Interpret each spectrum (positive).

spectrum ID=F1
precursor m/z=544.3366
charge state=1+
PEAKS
146.9805 ... 8%
339.2880 ... 13%
361.2743 ... 1%
485.2668 ... 33% "C23H43NaO7P+ loss of C3H9N"
526.3019 ... 2%
542.6362 ... 3%
544.3365 ... 100% "C26H52NNaO7P+ (precursor)"
Call: C26H52NNaO7P+; most likely C26H52NO7P as [M+Na]+. No structure assigned. Class: Glycerophospholipids. (p = 0.96). Elutes at 97 s.

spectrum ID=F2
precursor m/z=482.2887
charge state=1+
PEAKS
89.0607 ... 4% "C4H9O2+"
133.0814 ... 4%
283.1928 ... 10% "C16H27O4+ loss of C6H18NO4P"
288.2952 ... 13%
315.1504 ... 5%
339.2913 ... 20% "C21H39O3+ loss of CH6NO5P"
340.2927 ... 28%
341.2697 ... 100% "C20H37O4+ loss of C2H8NO4P"
341.2961 ... 70%
465.3688 ... 7%
465.3962 ... 4%
482.2840 ... 11% "C22H45NO8P+ (precursor)"
Call: The ion is C22H45NO8P+. Class: Glycerophospholipids. (p = 0.97). Elutes at 105 s.

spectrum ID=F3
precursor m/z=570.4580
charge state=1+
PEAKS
89.0614 ... 10%
133.0863 ... 21% "C6H13O3+"
177.1120 ... 13% "C8H17O4+"
221.1383 ... 3% "C10H21O5+"
283.1754 ... 3% "C12H27O7+"
327.1999 ... 4%
371.2279 ... 70% "C16H35O9+ loss of C13H29N"
512.3619 ... 6%
553.4316 ... 10% "C29H61O9+ loss of NH3"
570.4557 ... 100% "C29H64NO9+ (precursor)"
Call: C29H64NO9+; most likely C29H60O9 as [M+NH4]+. No structure assigned. (p = 0.96). Elutes at 119 s.
Possible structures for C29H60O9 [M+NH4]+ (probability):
- CCCCCCCCCCCC(C)OCCOCCOCCOCCOCCOCCOCCOCCO, p=0.23
- CCCCCCCCCCCCCOCCOCCOCCOCCOCCOCCOCCOCCO, p=0.06
- CCCCCCC(CCCCCC)OCCOCCOCCOCCOCCOCCOCCOCCO (in silico), p=0.03
- something else, p=0.68

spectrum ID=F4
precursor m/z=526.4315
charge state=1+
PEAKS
89.0614 ... 12%
133.0865 ... 21%
177.1120 ... 10%
283.1749 ... 3% "C12H27O7+"
327.2022 ... 72% "C14H31O8+ loss of C13H29N"
509.4038 ... 14% "C27H57O8+ loss of NH3"
526.4302 ... 100% "C27H60NO8+ (precursor)"
Call: C27H60NO8+; most likely C27H56O8 as [M+NH4]+. No structure assigned. Class: Organooxygen compounds. (p = 0.92). Elutes at 120 s.

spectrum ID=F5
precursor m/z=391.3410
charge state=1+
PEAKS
89.0604 ... 16%
116.9677 ... 5%
133.0852 ... 21%
149.0239 ... 60%
167.0337 ... 9%
177.1081 ... 5%
195.1225 ... 100% "C8H19O5+ loss of C14H28"
196.0413 ... 5%
197.0499 ... 8%
251.0537 ... 9%
391.3455 ... 37% "C22H47O5+ (precursor)"
Call: C22H47O5+; most likely C22H46O5 as [M+H]+. No structure assigned. (p = 0.91). Elutes at 160 s.
Possible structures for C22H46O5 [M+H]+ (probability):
- 2-[2-[2-(2-tetradecoxyethoxy)ethoxy]ethoxy]ethanol, CCCCCCCCCCCCCCOCCOCCOCCOCCO, p=0.38
- CCCCCCCCCCCCC(C)OCCOCCOCCOCCO (in silico), p=0.03
- something else, p=0.59

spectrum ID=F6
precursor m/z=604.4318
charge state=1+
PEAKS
104.1080 ... 3% "C5H14NO+"
124.9972 ... 2%
184.0728 ... 10% "C5H15NO4P+"
184.0817 ... 1%
207.0989 ... 4%
263.1719 ... 1%
355.0695 ... 4%
358.0730 ... 2%
421.3791 ... 6% "C24H54O3P+ loss of C8H9NO4"
441.3140 ... 4% "C25H46O4P+ loss of C7H17NO3"
479.0458 ... 1%
586.3857 ... 2%
586.4148 ... 1%
604.4339 ... 100% "C32H63NO7P+ (precursor)"
Call: lysophosphatidylcholine; LPC 24:2; C32H62NO7P; [M+H]+. Elutes at 221 s.

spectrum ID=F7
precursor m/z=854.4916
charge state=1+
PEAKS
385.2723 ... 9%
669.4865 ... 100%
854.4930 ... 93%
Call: phosphatidylserine; PS 42:11; C48H72NO10P; [M+H]+. Only the total of carbons and double bonds is known. Elutes at 272 s.

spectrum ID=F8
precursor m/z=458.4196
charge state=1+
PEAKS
95.0881 ... 1%
98.0981 ... 1%
156.1381 ... 3% "C9H18NO+"
174.1487 ... 12% "C9H20NO2+"
325.3105 ... 13% "C21H41O2+ loss of C6H15NO2"
440.4152 ... 2%
441.3987 ... 1%
458.4195 ... 100% "C27H56NO4+ (precursor)"
Call: C27H56NO4+; most likely C27H55NO4 as [M+H]+. No structure assigned. Class: Fatty Acyls. (p = 0.94). Elutes at 307 s.
Possible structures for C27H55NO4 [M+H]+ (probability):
- CCCCCCCCCCCCCCCCCC(=O)OC(C)CN(CC(C)O)CC(C)O (in silico), p=0.10
- something else, p=0.90

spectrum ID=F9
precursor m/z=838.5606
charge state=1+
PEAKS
184.0726 ... 8% "C5H15NO4P+"
339.2906 ... 98% "C21H39O3+"
385.2747 ... 74%
649.5131 ... 15%
653.5428 ... 5%
664.4808 ... 7%
695.5060 ... 31%
723.5308 ... 14% "C42H76O7P+ loss of C4H5NO3"
723.5497 ... 7%
724.5377 ... 7%
778.4820 ... 4%
780.5471 ... 35%
785.4934 ... 5%
803.5162 ... 34%
821.5237 ... 51%
821.5826 ... 4%
838.5626 ... 100% "C46H81NO10P+ (precursor)"
Call: The ion is C46H81NO10P+. Class: Glycerophospholipids. (p = 1.00). Elutes at 318 s.

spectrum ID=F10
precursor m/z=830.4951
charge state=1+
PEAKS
120.9673 ... 1%
184.0727 ... 14%
184.1049 ... 1%
185.0750 ... 4%
186.0744 ... 2%
207.9978 ... 8%
394.1942 ... 1%
441.9824 ... 1%
505.2265 ... 1%
623.4898 ... 1% "C37H67O7+"
623.5139 ... 2%
645.4843 ... 16%
647.4844 ... 2%
743.4734 ... 7%
771.4855 ... 4% "C44H70NO8P+•"
774.4882 ... 2%
830.4880 ... 100%
Call: PS 40:9, C46H72NO10P, [M+H]+; phosphatidylserine by its class-specific fragments. Sum composition; the individual chains are not resolved. Elutes at 323 s.

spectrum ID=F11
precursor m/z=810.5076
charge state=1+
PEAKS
385.2734 ... 3%
624.5021 ... 3% "C40H66NO4+ loss of C7H7O4P"
625.5161 ... 46%
669.4874 ... 62%
810.5131 ... 100% "C47H73NO8P+ (precursor)"
Call: phosphatidylethanolamine; PE 42:11; C47H72NO8P; [M+H]+. Elutes at 328 s.

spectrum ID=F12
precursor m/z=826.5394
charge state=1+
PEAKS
146.9814 ... 1% "C2H5NaO4P+"
184.0752 ... 1% "C12H10NO+"
311.2544 ... 2% "C17H36NaO3+"
313.2689 ... 1%
549.4863 ... 3%
549.5244 ... 1%
575.4897 ... 1%
584.5427 ... 1%
621.4897 ... 1%
643.4673 ... 13%
746.5823 ... 1%
752.5156 ... 2%
752.5474 ... 1%
767.4614 ... 16% "C43H69NaO8P+ loss of C3H9N"
809.5334 ... 1%
826.5317 ... 100% "C46H78NNaO8P+ (precursor)"
Call: Lipid PC 38:7 (C46H78NO8P, [M+Na]+); chains and positions are not fixed. (p = 0.91). Elutes at 331 s.

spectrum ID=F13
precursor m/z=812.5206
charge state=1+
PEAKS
385.2718 ... 5% "C18H42O6P+"
603.5314 ... 6%
627.5309 ... 80%
629.4890 ... 5%
647.5025 ... 5%
671.4991 ... 100%
753.4794 ... 16%
Call: PE 42:10, C47H74NO8P, [M+H]+; phosphatidylethanolamine by its class-specific fragments. Only the total of carbons and double bonds is known. Elutes at 356 s.

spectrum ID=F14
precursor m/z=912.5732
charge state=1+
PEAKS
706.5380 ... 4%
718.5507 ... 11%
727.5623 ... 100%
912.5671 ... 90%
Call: Level 3: PS 46:10 | C52H82NO10P | [M+H]+. Elutes at 358 s.

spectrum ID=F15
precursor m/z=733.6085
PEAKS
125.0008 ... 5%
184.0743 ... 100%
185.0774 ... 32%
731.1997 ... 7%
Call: Unknown. Elutes at 365 s.

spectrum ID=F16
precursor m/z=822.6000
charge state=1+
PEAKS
184.0741 ... 14% "C5H15NO4P+"
623.5007 ... 1% "C34H72O7P+ loss of C13H13NO"
764.5582 ... 11% "C44H79NO7P+ loss of C3H6O"
822.5966 ... 100% "C47H85NO8P+ (precursor)"
Call: Level 4: C47H85NO8P+. Elutes at 366 s.

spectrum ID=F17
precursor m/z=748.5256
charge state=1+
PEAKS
184.0734 ... 71% "C5H15NO4P+"
185.0766 ... 18%
186.0782 ... 8%
339.2894 ... 4% "C21H39O3+"
359.2586 ... 100% "C23H35O3+"
361.2731 ... 47% "C23H37O3+"
388.2617 ... 27% "C20H39NO4P+"
390.2761 ... 65% "C20H41NO4P+"
482.2651 ... 8% "C25H41NO6P+"
484.2827 ... 5% "C25H43NO6P+"
563.5372 ... 7%
607.5057 ... 63%
730.5175 ... 7% "C43H73NO6P+ loss of H2O"
Call: The ion is C43H75NO7P+. (p = 1.00). Elutes at 386 s.

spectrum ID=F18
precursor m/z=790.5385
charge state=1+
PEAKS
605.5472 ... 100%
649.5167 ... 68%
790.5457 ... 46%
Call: Lipid: PE 40:7 (C45H76NO8P, [M+H]+). Elutes at 386 s.

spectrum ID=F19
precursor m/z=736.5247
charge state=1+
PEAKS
124.9999 ... 4% "C2H6O4P+"
184.0737 ... 100% "C5H15NO4P+"
185.0767 ... 40%
186.0780 ... 17%
734.2119 ... 5%
Call: ether phosphatidylcholine; PC O-34:6; C42H74NO7P; [M+H]+. Elutes at 393 s.

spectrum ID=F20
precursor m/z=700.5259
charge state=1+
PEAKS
292.2988 ... 3% "C20H38N+"
311.2584 ... 74% "C19H35O3+"
339.2900 ... 7% "C21H39O3+"
390.2771 ... 41% "C20H41NO4P+"
434.2656 ... 5% "C21H41NO6P+"
559.5070 ... 27% "C37H67O3+ loss of C2H8NO4P"
700.5279 ... 100% "C39H75NO7P+ (precursor)"
Call: C39H75NO7P+; most likely C39H74NO7P as [M+H]+. No structure assigned. Class: Glycerophospholipids. (p = 0.95). Elutes at 400 s.

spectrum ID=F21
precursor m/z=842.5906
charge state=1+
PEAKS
656.5602 ... 7%
657.5764 ... 100%
701.5489 ... 10% "C40H78O7P+ loss of C6H7NO3"
842.5792 ... 57%
Call: The ion is C46H85NO10P+. Class: Glycerophospholipids. (p = 0.94). Elutes at 409 s.

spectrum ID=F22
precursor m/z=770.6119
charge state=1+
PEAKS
184.0745 ... 12% "C9H12O4+•"
262.2538 ... 14% "C18H32N+"
560.5366 ... 4%
572.5392 ... 26% "C38H70NO2+ loss of C6H14O7"
590.5488 ... 33% "C38H72NO3+ loss of C6H12O6"
629.5405 ... 20% "C37H73O7+ loss of C7H11NO2"
752.6022 ... 90% "C44H82NO8+ loss of H2O"
770.6016 ... 100%
Call: C44H84NO9+; most likely C44H83NO9 as [M+H]+. No structure assigned. Class: Sphingolipids. (p = 0.95). Elutes at 411 s.

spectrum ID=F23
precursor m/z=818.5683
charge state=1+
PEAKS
184.0729 ... 100% "C5H15NO4P+"
550.3268 ... 5%
633.5778 ... 21%
677.5466 ... 81%
760.5816 ... 21%
Call: The ion is C47H81NO8P+. Class: Glycerophospholipids. (p = 0.96). Elutes at 420 s.

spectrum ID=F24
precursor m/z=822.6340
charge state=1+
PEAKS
184.0728 ... 15% "C5H15NO4P+"
185.0744 ... 3%
186.0769 ... 1%
262.2514 ... 1%
264.2683 ... 2% "C18H34N+"
612.5666 ... 1%
624.5714 ... 7% "C42H74NO2+ loss of C6H15O5P"
626.5919 ... 1%
637.6088 ... 1%
639.5555 ... 1%
642.5787 ... 7%
679.5676 ... 1%
681.5535 ... 1%
681.5800 ... 4%
746.6027 ... 2% "C42H85NO7P+ loss of C6H4"
764.6039 ... 2%
764.6269 ... 1%
804.6341 ... 15%
804.7761 ... 1%
813.6184 ... 1%
822.6270 ... 100%
Call: Level 3: PC O-40:5 | C48H88NO7P | [M+H]+. Only the total of carbons and double bonds is known. Elutes at 422 s.

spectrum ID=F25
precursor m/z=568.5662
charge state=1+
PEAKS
254.2985 ... 5%
284.2942 ... 31% "C18H38NO+"
532.5453 ... 10% "C36H70NO+ loss of 2 H2O"
550.5525 ... 100%
568.5693 ... 90% "C36H74NO3+ (precursor)"
Call: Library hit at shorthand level: Cer 36:0;O2 | C36H73NO3 | [M+H]+. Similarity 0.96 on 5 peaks. Elutes at 423 s.

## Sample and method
Run type: pooled QC
Method: positive ion mode
Project: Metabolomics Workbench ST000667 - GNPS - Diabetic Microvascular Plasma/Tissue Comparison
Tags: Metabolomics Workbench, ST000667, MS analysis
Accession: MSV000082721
